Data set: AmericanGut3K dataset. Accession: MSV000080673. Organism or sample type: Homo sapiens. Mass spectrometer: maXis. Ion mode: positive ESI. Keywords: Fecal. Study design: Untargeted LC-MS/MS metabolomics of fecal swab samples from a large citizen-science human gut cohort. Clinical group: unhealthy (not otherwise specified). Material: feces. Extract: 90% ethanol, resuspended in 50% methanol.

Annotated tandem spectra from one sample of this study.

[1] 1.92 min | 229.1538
strong (>30%): 229.1534 [C11H21N2O3+ (precursor)] 116.0703 [C5H10NO2+] 86.0957 [C5H12N+]
medium (5-30%): 210.1106 117.0731 204.9692 165.0527 201.0075 182.0743 105.0421
Result: C11H21N2O3+; most likely C11H20N2O3 as [M+H]+. No structure assigned. Likely class: Carboxylic acids and derivatives.
Possible structures for C11H20N2O3 [M+H]+ (probability): H-Ile-Pro-OH, CCC(C)C(N)C(=O)N1CCCC1C(=O)O (14%); Leucylproline, CC(C)CC(N)C(=O)N1CCCC1C(=O)O (4%); none of these (82%)

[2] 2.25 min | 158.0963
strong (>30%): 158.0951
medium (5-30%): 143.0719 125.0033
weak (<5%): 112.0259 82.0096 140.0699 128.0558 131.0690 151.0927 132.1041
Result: Composition C11H12N+; not identified further. Possibly formed in the source.

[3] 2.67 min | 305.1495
strong (>30%): 160.0757 [C10H10NO+] 287.1356
medium (5-30%): 305.1480 [C16H21N2O4+ (precursor)] 288.1384 116.0712 [C5H10NO2+]
weak (<5%): 303.1396 147.1194 132.0787 188.0656 141.0582
Result: C16H21N2O4+; most likely C16H20N2O4 as [M+H]+. No structure assigned.

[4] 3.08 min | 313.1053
strong (>30%): 295.0962 [C18H15O4+ loss of H2O] 277.0850 [C18H13O3+ loss of 2 H2O] 253.0842 [C16H13O3+ loss of C2H4O2] 211.0762 [C14H11O2+]
medium (5-30%): 121.0278 [C7H5O2+] 267.1035 296.1017 278.0892 249.0885 [C17H13O2+ loss of CH2O2 + H2O] 260.0829
Result: C18H17O5+; most likely C18H16O5 as [M+H]+. No structure assigned.

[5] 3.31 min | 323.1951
strong (>30%): 168.1015 [C9H14NO2+] 180.1011 [C10H14NO2+] 305.1857 [C17H25N2O3+ loss of H2O]
medium (5-30%): 108.0808 [C7H10N+] 166.0853 [C9H12NO2+] 169.1040 245.1629 [C15H21N2O+ loss of C2H6O3] 156.1004 [C8H14NO2+] 306.1821 162.0907 [C10H12NO+]
Result: Best ion formula, uncertain: C17H27N2O4+.

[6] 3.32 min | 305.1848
strong (>30%): 180.1011 [C10H14NO2+] 305.1848 [C17H25N2O3+ (precursor)]
medium (5-30%): 166.0858 [C9H12NO2+] 245.1646 [C15H21N2O+ loss of C2H4O2] 138.0912 [C8H12NO+] 181.1043 168.1010 [C9H14NO2+] 124.0764 [C7H10NO+] 95.0863 [C7H11+] 120.0798 [C8H10N+]
Result: Composition C17H25N2O3+; not identified further.

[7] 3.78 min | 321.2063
strong (>30%): 257.1910 [C18H25O+ loss of CH2O2 + H2O] 199.1477 [C15H19+] 285.1848 [C19H25O2+ loss of 2 H2O]
medium (5-30%): 227.1433 [C16H19O+ loss of C3H10O3] 303.1937 [C19H27O3+ loss of H2O] 229.1977 117.0699 [C9H9+] 258.1927 239.1799 [C18H23+ loss of CH6O4] 245.1532 [C16H21O2+ loss of C3H8O2]
Result: C19H29O4+; most likely C19H28O4 as [M+H]+. No structure assigned.

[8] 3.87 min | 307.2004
strong (>30%): 182.1171 [C10H16NO2+] 122.0957 [C8H12N+] 307.2012 [C17H27N2O3+ (precursor)]
medium (5-30%): 247.1793 [C15H23N2O+ loss of C2H4O2] 183.1198 164.1068 [C10H14NO+]
weak (<5%): 126.0915 [C7H12NO+]
Result: Best ion formula, uncertain: C17H27N2O3+.
